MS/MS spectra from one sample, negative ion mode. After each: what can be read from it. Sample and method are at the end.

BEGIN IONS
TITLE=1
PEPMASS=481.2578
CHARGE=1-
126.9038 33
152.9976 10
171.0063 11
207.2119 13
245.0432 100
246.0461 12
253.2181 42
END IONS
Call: C22H42O9P-; most likely C22H43O9P as [M-H]-. No structure assigned. Class: Glycerophospholipids. (p = 0.98). Eluted at 418 s.

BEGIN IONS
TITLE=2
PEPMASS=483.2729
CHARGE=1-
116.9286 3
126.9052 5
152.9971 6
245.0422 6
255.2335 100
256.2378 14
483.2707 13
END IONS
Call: Fragments are those of a lysophosphatidylglycerol. Mass fits LPG 16:0, C22H45O9P, as [M-H]-. The spectrum gives chain length, not branching or attachment site. Eluted at 423 s.

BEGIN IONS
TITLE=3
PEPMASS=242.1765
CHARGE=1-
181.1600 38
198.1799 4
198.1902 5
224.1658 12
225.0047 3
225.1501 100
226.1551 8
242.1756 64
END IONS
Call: C13H24NO3-; most likely C13H25NO3 as [M-H]-. No structure assigned. Class: Fatty Acyls. (p = 1.00). Eluted at 574 s.
Possible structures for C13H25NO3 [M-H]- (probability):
- 13-amino-13-oxotridecanoic acid, NC(=O)CCCCCCCCCCCC(=O)O (in silico) (0.17)
- other (0.83)

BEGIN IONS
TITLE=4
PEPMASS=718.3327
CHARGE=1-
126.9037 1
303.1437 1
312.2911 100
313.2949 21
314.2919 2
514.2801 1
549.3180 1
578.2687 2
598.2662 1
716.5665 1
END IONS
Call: Level 4: C38H44F3N7O4 | [M-H]-. Eluted at 664 s.

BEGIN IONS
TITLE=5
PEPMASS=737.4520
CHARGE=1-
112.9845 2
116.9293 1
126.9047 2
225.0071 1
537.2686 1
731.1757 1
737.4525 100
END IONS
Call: Level 3: SQDG 28:0 | C37H70O12S | [M-H]-. Eluted at 551 s.

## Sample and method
Source: Asparagopsis taxiformis
Instrument: Bruker timsTOF
Extract: crude extract
Material: gametophyte thalli
Time: Winter
Sampling year: 2022
Run details: temp: 21
Study: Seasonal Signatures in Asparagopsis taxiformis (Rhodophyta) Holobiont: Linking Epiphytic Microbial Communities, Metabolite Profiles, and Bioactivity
